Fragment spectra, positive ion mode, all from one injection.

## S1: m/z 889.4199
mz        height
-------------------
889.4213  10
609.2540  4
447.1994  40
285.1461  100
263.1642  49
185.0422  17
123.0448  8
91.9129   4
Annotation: No confident match or formula. RT 562 s.

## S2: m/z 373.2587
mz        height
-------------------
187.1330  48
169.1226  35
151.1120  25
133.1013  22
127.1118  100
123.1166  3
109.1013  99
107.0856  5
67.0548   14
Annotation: Composition C20H37O6+; not identified further. Confidence 1.00. RT 564 s.
Peak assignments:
  67.0548: C5H7+
  107.0856: C8H11+
  109.1013: C8H13+
  127.1118: C8H15O+
  151.1120: C10H15O+
  169.1226: C10H17O2+
  187.1330: C10H19O3+

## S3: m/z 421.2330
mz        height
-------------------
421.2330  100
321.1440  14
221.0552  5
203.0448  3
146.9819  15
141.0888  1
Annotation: Likely formula C18H39O7P ([M+Na]+, ion C18H39NaO7P+). Likely class: Organic phosphoric acids and derivatives. Confidence 1.00. RT 564 s.
Peak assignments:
  141.0888: C6H14NaO2+
  146.9819: C2H5NaO4P+
  203.0448: C6H13NaO4P+
  221.0552: C6H15NaO5P+
  321.1440: C12H27NaO6P+
  421.2330: C18H39NaO7P+ precursor
Possible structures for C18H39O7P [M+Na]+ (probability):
  Tri(butoxyethyl)phosphate, CCCCOCCOP(=O)(OCCOCCCC)OCCOCCCC, p=0.17
  not listed, p=0.83

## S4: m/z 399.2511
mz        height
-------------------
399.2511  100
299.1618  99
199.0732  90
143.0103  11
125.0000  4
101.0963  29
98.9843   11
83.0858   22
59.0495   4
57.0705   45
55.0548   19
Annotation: Putatively Tri(butoxyethyl)phosphate (C18H39O7P, [M+H]+): CCCCOCCOP(=O)(OCCOCCCC)OCCOCCCC. RT 564 s.
Peak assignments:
  55.0548: C4H7+
  57.0705: C4H9+
  59.0495: C3H7O+
  83.0858: C6H11+
  98.9843: H4O4P+
  101.0963: C6H13O+
  125.0000: C2H6O4P+
  143.0103: C2H8O5P+
  199.0732: C6H16O5P+
  299.1618: C12H28O6P+
  399.2511: C18H40O7P+ precursor

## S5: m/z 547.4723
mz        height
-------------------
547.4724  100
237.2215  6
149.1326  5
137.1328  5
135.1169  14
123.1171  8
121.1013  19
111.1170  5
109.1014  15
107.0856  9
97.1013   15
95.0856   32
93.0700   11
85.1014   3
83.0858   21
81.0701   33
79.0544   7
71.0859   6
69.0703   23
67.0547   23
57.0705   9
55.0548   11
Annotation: Likely formula C35H64O5 ([M+H-H2O]+, ion C35H63O4+). Likely class: Glycerolipids. Confidence 0.95. RT 584 s.
Peak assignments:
  55.0548: C4H7+
  57.0705: C4H9+
  67.0547: C5H7+
  69.0703: C5H9+
  71.0859: C5H11+
  79.0544: C6H7+
  81.0701: C6H9+
  83.0858: C6H11+
  85.1014: C6H13+
  93.0700: C7H9+
  95.0856: C7H11+
  97.1013: C7H13+
  107.0856: C8H11+
  109.1014: C8H13+
  111.1170: C8H15+
  121.1013: C9H13+
  123.1171: C9H15+
  135.1169: C10H15+
  137.1328: C10H17+
  149.1326: C11H17+
  237.2215: C16H29O+
  547.4724: C35H63O4+ precursor

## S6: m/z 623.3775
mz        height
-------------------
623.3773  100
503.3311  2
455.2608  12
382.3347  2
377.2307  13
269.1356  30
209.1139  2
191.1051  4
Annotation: Likely formula C32H56O10 ([M+Na]+, ion C32H56NaO10+). Confidence 0.98. RT 592 s.
Peak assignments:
  191.1051: C10H16NaO2+
  269.1356: C12H22NaO5+
  377.2307: C20H34NaO5+
  455.2608: C22H40NaO8+
  623.3773: C32H56NaO10+ precursor

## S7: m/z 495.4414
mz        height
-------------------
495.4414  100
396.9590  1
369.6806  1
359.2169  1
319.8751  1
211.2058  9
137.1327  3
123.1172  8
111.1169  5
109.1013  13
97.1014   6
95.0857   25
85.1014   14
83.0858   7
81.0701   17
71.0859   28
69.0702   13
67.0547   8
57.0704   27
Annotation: Composition C31H59O4+; not identified further. Confidence 1.00. RT 594 s.
Peak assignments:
  57.0704: C4H9+
  67.0547: C5H7+
  69.0702: C5H9+
  71.0859: C5H11+
  81.0701: C6H9+
  83.0858: C6H11+
  85.1014: C6H13+
  95.0857: C7H11+
  97.1014: C7H13+
  109.1013: C8H13+
  111.1169: C8H15+
  123.1172: C9H15+
  137.1327: C10H17+
  211.2058: C14H27O+
  495.4414: C31H59O4+ precursor

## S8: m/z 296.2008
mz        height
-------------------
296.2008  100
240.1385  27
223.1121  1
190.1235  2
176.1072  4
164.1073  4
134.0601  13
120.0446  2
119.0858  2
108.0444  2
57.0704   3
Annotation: Composition C20H26NO+; not identified further. Confidence 1.00. RT 597 s.
Peak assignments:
  57.0704: C4H9+
  108.0444: C6H6NO+
  119.0858: C9H11+
  120.0446: C7H6NO+
  134.0601: C8H8NO+
  164.1073: C10H14NO+
  176.1072: C11H14NO+
  190.1235: C12H16NO+
  223.1121: C16H15O+ loss of C4H11N
  240.1385: C16H18NO+ loss of C4H8
  296.2008: C20H26NO+ precursor

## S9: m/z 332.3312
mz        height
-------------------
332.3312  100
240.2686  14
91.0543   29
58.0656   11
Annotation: [M]+ of C23H42N: Benzyl-dimethyl-tetradecylammonium, CCCCCCCCCCCCCC[N+](C)(C)Cc1ccccc1, or an isomer much like it. Likely class: Benzene and substituted derivatives. Confidence 0.97. RT 599 s.
Peak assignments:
  58.0656: C3H8N+
  91.0543: C7H7+
  240.2686: C16H34N+ loss of C7H8
  332.3312: C23H42N+ precursor
Possible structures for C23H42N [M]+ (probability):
  Benzyl-dimethyl-tetradecylammonium, CCCCCCCCCCCCCC[N+](C)(C)Cc1ccccc1, p=0.97
  not listed, p=0.03

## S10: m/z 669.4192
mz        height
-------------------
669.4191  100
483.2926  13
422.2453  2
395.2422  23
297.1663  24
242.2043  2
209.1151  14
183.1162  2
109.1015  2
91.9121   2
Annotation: No annotation. RT 601 s.

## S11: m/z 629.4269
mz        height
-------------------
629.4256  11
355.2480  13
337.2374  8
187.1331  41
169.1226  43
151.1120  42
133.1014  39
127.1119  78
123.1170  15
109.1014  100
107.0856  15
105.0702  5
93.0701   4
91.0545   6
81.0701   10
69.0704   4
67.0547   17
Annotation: Composition C34H61O10+; not identified further. Confidence 0.98. RT 602 s.
Peak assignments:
  67.0547: C5H7+
  69.0704: C5H9+
  81.0701: C6H9+
  91.0545: C7H7+
  93.0701: C7H9+
  105.0702: C8H9+
  107.0856: C8H11+
  109.1014: C8H13+
  123.1170: C9H15+
  127.1119: C8H15O+
  151.1120: C10H15O+
  169.1226: C10H17O2+
  187.1331: C10H19O3+
  337.2374: C20H33O4+
  355.2480: C20H35O5+
  629.4256: C34H61O10+ precursor

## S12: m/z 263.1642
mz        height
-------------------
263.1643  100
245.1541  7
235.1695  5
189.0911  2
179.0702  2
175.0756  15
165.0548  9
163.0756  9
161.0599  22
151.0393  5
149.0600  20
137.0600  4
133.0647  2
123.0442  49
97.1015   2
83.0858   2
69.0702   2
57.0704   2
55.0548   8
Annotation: Level 3: related to the [M+H-H2O]+ ion of 1-(3,5-dihydroxyphenyl)-12-hydroxytridecan-2-one, CC(O)CCCCCCCCCC(=O)Cc1cc(O)cc(O)c1, with -C3H6 (-42.0470 Da). That gives C16H23O3+. Treat the relationship as a lead only. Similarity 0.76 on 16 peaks. RT 603 s.
Peak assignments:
  55.0548: C4H7+
  57.0704: C4H9+
  69.0702: C5H9+
  83.0858: C6H11+
  97.1015: C7H13+
  123.0442: C7H7O2+
  149.0600: C9H9O2+
  151.0393: C8H7O3+
  161.0599: C10H9O2+
  163.0756: C10H11O2+
  175.0756: C11H11O2+ loss of C5H12O
  179.0702: C10H11O3+ loss of C6H12
  189.0911: C12H13O2+ loss of C4H10O
  245.1541: C16H21O2+ loss of H2O
  263.1643: C16H23O3+ precursor

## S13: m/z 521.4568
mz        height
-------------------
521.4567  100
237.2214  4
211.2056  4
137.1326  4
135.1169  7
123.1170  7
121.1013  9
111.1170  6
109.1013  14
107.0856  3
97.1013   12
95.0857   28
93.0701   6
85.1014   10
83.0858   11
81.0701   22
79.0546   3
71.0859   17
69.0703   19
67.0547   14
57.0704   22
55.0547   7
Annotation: Composition C33H61O4+; not identified further. Likely class: Glycerolipids. Confidence 0.99. RT 607 s.
Peak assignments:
  55.0547: C4H7+
  57.0704: C4H9+
  67.0547: C5H7+
  69.0703: C5H9+
  71.0859: C5H11+
  79.0546: C6H7+
  81.0701: C6H9+
  83.0858: C6H11+
  85.1014: C6H13+
  93.0701: C7H9+
  95.0857: C7H11+
  97.1013: C7H13+
  107.0856: C8H11+
  109.1013: C8H13+
  111.1170: C8H15+
  121.1013: C9H13+
  123.1170: C9H15+
  135.1169: C10H15+
  137.1326: C10H17+
  211.2056: C14H27O+
  237.2214: C16H29O+
  521.4567: C33H61O4+ precursor

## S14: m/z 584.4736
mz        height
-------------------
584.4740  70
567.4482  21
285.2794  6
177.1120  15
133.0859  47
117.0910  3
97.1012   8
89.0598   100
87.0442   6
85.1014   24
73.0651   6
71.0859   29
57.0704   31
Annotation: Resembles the [M+NH4]+ spectrum of Polidocanol (CCCCCCCCCCCCOCCOCCOCCOCCOCCOCCOCCOCCOCCO, m/z 600.4681); the precursor differs by -O. Formula C30H62O9, [M+NH4]+. Most simply one oxygen fewer (a deoxy form), position undetermined. The scaffold is a hypothesis. RT 614 s.
Peak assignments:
  57.0704: C4H9+
  71.0859: C5H11+
  73.0651: C4H9O+
  85.1014: C6H13+
  87.0442: C4H7O2+
  89.0598: C4H9O2+
  97.1012: C7H13+
  117.0910: C6H13O2+
  285.2794: C18H37O2+
  567.4482: C30H63O9+ loss of NH3
  584.4740: C30H66NO9+ precursor

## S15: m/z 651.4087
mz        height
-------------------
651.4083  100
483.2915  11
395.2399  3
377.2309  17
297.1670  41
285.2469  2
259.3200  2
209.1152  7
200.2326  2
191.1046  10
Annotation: Likely formula C34H60O10 ([M+Na]+, ion C34H60NaO10+). Confidence 0.95. RT 615 s.
Peak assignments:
  191.1046: C10H16NaO2+
  209.1152: C10H18NaO3+
  297.1670: C14H26NaO5+
  377.2309: C20H34NaO5+
  395.2399: C20H36NaO6+
  483.2915: C24H44NaO8+
  651.4083: C34H60NaO10+ precursor

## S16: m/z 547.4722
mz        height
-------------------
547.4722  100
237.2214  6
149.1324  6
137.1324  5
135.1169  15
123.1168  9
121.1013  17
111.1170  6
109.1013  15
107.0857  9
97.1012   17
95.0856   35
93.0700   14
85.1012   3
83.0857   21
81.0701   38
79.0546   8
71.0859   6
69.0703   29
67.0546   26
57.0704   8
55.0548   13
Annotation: Likely formula C35H64O5 ([M+H-H2O]+, ion C35H63O4+). Likely class: Glycerolipids. Confidence 0.95. RT 626 s.
Peak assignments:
  55.0548: C4H7+
  57.0704: C4H9+
  67.0546: C5H7+
  69.0703: C5H9+
  71.0859: C5H11+
  79.0546: C6H7+
  81.0701: C6H9+
  83.0857: C6H11+
  85.1012: C6H13+
  93.0700: C7H9+
  95.0856: C7H11+
  97.1012: C7H13+
  107.0857: C8H11+
  109.1013: C8H13+
  111.1170: C8H15+
  121.1013: C9H13+
  123.1168: C9H15+
  135.1169: C10H15+
  137.1324: C10H17+
  149.1324: C11H17+
  237.2214: C16H29O+
  547.4722: C35H63O4+ precursor

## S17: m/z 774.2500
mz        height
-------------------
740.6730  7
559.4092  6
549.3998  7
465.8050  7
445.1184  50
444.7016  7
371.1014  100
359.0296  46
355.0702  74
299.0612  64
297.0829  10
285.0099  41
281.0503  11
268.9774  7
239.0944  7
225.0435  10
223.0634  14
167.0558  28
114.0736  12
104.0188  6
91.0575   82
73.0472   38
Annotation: No confident match or formula. RT 645 s.

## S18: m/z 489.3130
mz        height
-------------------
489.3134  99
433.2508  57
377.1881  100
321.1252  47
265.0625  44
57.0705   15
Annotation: Likely formula C29H45O4P ([M+H]+, ion C29H46O4P+). Likely class: Organic phosphoric acids and derivatives. Confidence 0.96. RT 648 s.
Peak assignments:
  57.0705: C4H9+
  265.0625: C13H14O4P+
  321.1252: C17H22O4P+
  377.1881: C21H30O4P+
  433.2508: C25H38O4P+ loss of C4H8
  489.3134: C29H46O4P+ precursor
Possible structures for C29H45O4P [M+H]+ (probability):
  bis(2,4-ditert-butylphenyl) methyl phosphate, COP(=O)(Oc1ccc(C(C)(C)C)cc1C(C)(C)C)Oc1ccc(C(C)(C)C)cc1C(C)(C)C, p=0.30
  Cc1cc(C(C)(C)C)c(OP(=O)(O)Oc2ccc(C(C)(C)C)cc2C(C)(C)C)c(C(C)(C)C)c1 (in silico), p=0.08
  not listed, p=0.62

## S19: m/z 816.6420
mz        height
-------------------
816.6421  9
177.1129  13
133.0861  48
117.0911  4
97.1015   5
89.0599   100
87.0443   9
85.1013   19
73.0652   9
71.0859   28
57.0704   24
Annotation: Likely formula C42H86O13 ([M+NH4]+, ion C42H90NO13+). Likely class: Organooxygen compounds. Confidence 0.98. RT 654 s.
Peak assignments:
  57.0704: C4H9+
  71.0859: C5H11+
  73.0652: C4H9O+
  85.1013: C6H13+
  87.0443: C4H7O2+
  89.0599: C4H9O2+
  97.1015: C7H13+
  117.0911: C6H13O2+
  816.6421: C42H90NO13+ precursor
Possible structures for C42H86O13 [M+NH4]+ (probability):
  CCCCCCCCCCCCCCCCCCOCCOCCOCCOCCOCCOCCOCCOCCOCCOCCOCCOCCO, p=0.49
  not listed, p=0.51

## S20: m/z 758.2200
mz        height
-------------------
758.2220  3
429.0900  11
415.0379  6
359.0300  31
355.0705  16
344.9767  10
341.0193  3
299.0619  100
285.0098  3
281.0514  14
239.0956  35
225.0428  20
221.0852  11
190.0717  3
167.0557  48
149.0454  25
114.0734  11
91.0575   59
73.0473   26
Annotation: Unassigned. RT 655 s.

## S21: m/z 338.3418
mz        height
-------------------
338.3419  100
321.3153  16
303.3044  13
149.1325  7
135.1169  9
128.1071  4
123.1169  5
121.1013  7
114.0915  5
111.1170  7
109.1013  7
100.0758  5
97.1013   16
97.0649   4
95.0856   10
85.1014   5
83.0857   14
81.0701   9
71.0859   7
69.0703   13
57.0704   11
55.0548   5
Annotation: Likely formula C22H43NO ([M+H]+, ion C22H44NO+). Likely class: Fatty Acyls. Confidence 0.97. RT 657 s.
Peak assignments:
  55.0548: C4H7+
  57.0704: C4H9+
  69.0703: C5H9+
  71.0859: C5H11+
  81.0701: C6H9+
  83.0857: C6H11+
  85.1014: C6H13+
  95.0856: C7H11+
  97.0649: C6H9O+
  97.1013: C7H13+
  100.0758: C5H10NO+
  109.1013: C8H13+
  111.1170: C8H15+
  114.0915: C6H12NO+
  121.1013: C9H13+
  123.1169: C9H15+
  128.1071: C7H14NO+
  135.1169: C10H15+
  149.1325: C11H17+
  303.3044: C22H39+ loss of H2O + NH3
  321.3153: C22H41O+ loss of NH3
  338.3419: C22H44NO+ precursor

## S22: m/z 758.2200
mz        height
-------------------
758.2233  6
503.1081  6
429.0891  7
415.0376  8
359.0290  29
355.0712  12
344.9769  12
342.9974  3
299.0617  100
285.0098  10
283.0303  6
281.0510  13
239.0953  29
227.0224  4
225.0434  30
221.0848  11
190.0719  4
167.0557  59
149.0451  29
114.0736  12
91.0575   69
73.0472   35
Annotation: Unknown. RT 659 s.

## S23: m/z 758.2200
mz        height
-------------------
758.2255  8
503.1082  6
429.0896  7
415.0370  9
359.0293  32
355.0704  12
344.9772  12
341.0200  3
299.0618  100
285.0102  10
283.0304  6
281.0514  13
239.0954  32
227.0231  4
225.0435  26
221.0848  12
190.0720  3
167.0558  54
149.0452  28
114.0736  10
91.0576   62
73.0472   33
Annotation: No annotation. RT 662 s.

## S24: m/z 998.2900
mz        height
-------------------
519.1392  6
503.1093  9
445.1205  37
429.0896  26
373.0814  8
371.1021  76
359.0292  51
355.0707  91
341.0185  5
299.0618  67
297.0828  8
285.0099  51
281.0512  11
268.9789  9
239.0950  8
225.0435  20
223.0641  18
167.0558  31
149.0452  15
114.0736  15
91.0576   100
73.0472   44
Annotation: No confident match or formula. RT 665 s.

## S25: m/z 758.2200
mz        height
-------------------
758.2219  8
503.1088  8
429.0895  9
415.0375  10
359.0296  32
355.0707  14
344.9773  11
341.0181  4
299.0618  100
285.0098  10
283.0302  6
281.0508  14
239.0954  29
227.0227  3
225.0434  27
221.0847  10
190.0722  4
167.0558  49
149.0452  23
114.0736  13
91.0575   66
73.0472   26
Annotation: Not annotated. RT 665 s.

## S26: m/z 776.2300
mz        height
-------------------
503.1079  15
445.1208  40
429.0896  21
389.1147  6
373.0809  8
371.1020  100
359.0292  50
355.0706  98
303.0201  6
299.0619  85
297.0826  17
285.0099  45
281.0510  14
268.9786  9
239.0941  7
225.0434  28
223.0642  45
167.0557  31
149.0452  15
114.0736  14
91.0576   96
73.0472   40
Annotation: No confident match or formula. RT 666 s.

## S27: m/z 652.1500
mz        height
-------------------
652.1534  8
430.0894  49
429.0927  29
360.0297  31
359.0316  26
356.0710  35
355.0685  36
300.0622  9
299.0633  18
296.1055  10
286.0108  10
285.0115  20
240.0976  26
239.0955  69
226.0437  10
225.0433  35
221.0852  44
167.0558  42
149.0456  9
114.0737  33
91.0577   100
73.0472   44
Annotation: Not annotated. RT 675 s.

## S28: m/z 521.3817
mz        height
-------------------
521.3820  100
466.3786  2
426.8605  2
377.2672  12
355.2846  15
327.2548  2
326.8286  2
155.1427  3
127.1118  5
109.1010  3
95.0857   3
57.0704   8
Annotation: Likely formula C29H54O6 ([M+Na]+, ion C29H54NaO6+). Likely class: Glycerolipids. Confidence 0.96. RT 679 s.
Peak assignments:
  57.0704: C4H9+
  95.0857: C7H11+
  109.1010: C8H13+
  127.1118: C8H15O+
  155.1427: C10H19O+
  355.2846: C21H39O4+
  377.2672: C21H38NaO4+
  521.3820: C29H54NaO6+ precursor

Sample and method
Listed for the study as a whole: Phaeomoniella chlamydospora, Phaeoacremonium aleophilum, Eutypa lata
MS platform: Q Exactive
Material: fungal culture extract
Data set: Fungal Siderophores
